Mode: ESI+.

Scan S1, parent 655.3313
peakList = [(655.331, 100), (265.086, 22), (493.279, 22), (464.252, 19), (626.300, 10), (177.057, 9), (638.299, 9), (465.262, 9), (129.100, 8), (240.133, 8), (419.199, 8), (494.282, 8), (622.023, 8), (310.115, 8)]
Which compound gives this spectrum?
Best formula C36H40F2N8O2 as [M+H]+; not identified further. RT = 2.3 min.
Assigned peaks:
240.133 = C9H16N6O2+•
265.086 = C15H10FN4+
626.300 = C35H38F2N7O2+ loss of CH3N
638.299 = C36H38F2N7O2+ loss of NH3
655.331 = C36H41F2N8O2+ precursor

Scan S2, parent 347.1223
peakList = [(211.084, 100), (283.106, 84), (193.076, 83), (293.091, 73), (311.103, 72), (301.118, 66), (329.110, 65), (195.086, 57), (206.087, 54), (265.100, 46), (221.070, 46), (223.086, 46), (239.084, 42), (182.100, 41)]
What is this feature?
Ion C17H19N2O6+, likely [M+H]+ of C17H18N2O6; structure open. Estimated probability 0.92. RT = 2.4 min.
Chance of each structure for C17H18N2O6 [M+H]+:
O=C(O)c1cc2c([nH]c3ccccc32)c(C(O)CC(O)C(O)CO)n1 (in silico) 0.14
other 0.86
Assigned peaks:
193.076 = C13H9N2+
211.084 = C13H11N2O+
221.070 = C14H9N2O+
223.086 = C14H11N2O+
283.106 = C16H15N2O3+ loss of CH2O2 + H2O
293.091 = C17H13N2O3+ loss of 3 H2O
301.118 = C16H17N2O4+ loss of CH2O2
311.103 = C17H15N2O4+ loss of 2 H2O
329.110 = C17H17N2O5+ loss of H2O

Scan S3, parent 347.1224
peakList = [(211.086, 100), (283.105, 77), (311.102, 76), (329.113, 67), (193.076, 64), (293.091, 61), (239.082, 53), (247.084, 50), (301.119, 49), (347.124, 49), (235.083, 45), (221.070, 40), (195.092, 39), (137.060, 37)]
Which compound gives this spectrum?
Ion C17H19N2O6+, likely [M+H]+ of C17H18N2O6; structure open. Estimated probability 0.92. RT = 2.5 min.
Chance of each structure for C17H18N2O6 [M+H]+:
O=C(O)c1cc2c([nH]c3ccccc32)c(C(O)CC(O)C(O)CO)n1 (in silico) 0.14
other 0.86
Assigned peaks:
137.060 = C8H9O2+
193.076 = C13H9N2+
195.092 = C13H11N2+
211.086 = C13H11N2O+
221.070 = C14H9N2O+
235.083 = C12H13NO4+•
239.082 = C14H11N2O2+
247.084 = C16H11N2O+
283.105 = C16H15N2O3+ loss of CH2O2 + H2O
293.091 = C17H13N2O3+ loss of 3 H2O
301.119 = C16H17N2O4+ loss of CH2O2
311.102 = C17H15N2O4+ loss of 2 H2O
329.113 = C17H17N2O5+ loss of H2O
347.124 = C17H19N2O6+ precursor

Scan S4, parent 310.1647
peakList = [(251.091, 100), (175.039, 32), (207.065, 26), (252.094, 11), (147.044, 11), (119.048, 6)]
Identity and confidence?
[M]+, C16H24NO5, COc1cc(C=CC(=O)OCC[N+](C)(C)C)cc(OC)c1O, Sinapine [level 2]. RT = 2.8 min.
Assigned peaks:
119.048 = C8H7O+
147.044 = C9H7O2+ coumaroyl acylium
207.065 = C11H11O4+ (piece *C(=O)C=Cc1cc(OC)c(O)c(OC)c1)
251.091 = C13H15O5+ (piece *CCOC(=O)C=Cc1cc(OC)c(O)c(OC)c1)

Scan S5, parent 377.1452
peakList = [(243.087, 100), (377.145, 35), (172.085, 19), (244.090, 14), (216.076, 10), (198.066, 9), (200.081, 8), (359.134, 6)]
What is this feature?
Formula C17H20N4O6, ion [M+H]+. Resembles Riboflavin (Cc1cc2nc3c(=O)[nH]c(=O)nc-3n(CC(O)C(O)C(O)CO)c2cc1C) but not peak for peak; possibly an isomer. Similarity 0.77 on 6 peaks. RT = 2.8 min.
Assigned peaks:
172.085 = C10H10N3+
198.066 = C11H8N3O+
200.081 = C11H10N3O+
359.134 = C17H19N4O5+ loss of H2O
377.145 = C17H21N4O6+ precursor

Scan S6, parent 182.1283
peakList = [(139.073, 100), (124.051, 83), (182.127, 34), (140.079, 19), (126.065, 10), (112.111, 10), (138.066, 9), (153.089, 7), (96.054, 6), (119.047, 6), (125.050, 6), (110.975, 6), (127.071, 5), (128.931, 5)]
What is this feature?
Ion C9H16N3O+, likely [M+H]+ of C9H15N3O; structure open. Estimated probability 0.94. RT = 2.9 min.
Assigned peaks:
96.054 = C4H6N3+ loss of C5H10O
112.111 = C7H14N+ loss of C2H2N2O
124.051 = C5H6N3O+ loss of C4H10
126.065 = C5H8N3O+ loss of C4H8
138.066 = C6H8N3O+ loss of C3H8
139.073 = C6H9N3O+•
182.127 = C9H16N3O+ precursor

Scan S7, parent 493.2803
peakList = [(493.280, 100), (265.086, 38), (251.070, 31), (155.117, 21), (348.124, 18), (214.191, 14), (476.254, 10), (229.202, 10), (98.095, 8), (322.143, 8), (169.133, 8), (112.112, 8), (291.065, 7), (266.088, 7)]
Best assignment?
Ion C28H37N4O4+, likely [M+H]+ of C28H36N4O4; structure open. Estimated probability 0.96. RT = 3.0 min.
Chance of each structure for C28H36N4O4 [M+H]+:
O=C1CC2NCCCNCCCCN(CCCN1)C(=O)C=Cc1ccc(O)c(c1)Oc1ccc2cc1 0.18
O=C1C2c3cc(ccc3OC2c2ccc(O)cc2)C2CC(O)=NCCCN1CCCCNCCCN2 0.14
O=C1CC2NCCCNCCCCN(CCCN1)C(=O)C1c3c(cccc32)OC1c1ccc(O)cc1 0.05
other 0.63
Assigned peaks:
98.095 = C6H12N+
112.112 = C7H14N+
155.117 = C8H15N2O+
169.133 = C9H17N2O+
214.191 = C11H24N3O+
229.202 = C11H25N4O+
251.070 = C16H11O3+
265.086 = C17H13O3+
291.065 = C18H11O4+
322.143 = C20H20NO3+
348.124 = C21H18NO4+
476.254 = C28H34N3O4+ loss of NH3
493.280 = C28H37N4O4+ precursor

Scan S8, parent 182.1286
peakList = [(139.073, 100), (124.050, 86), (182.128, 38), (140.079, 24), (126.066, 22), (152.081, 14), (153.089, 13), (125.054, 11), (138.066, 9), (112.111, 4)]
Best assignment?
Ion C9H16N3O+, likely [M+H]+ of C9H15N3O; structure open. Estimated probability 0.97. RT = 3.1 min.
Assigned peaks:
112.111 = C7H14N+ loss of C2H2N2O
124.050 = C5H6N3O+ loss of C4H10
126.066 = C5H8N3O+ loss of C4H8
138.066 = C6H8N3O+ loss of C3H8
139.073 = C6H9N3O+•
152.081 = C7H10N3O+ loss of C2H6
153.089 = C7H11N3O+•
182.128 = C9H16N3O+ precursor

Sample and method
Organism listed for the study: Mus musculus
Mass spectrometer: maXis
Preparation in this study: Aqueous and organic extraction fractions; LC-MS on a Bruker maXis QTOF.
Study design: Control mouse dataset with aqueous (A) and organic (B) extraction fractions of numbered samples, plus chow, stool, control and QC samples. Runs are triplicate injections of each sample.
Material: chow diet
Extract: aqueous
Study: Mouse dataset
Tags: Mouse
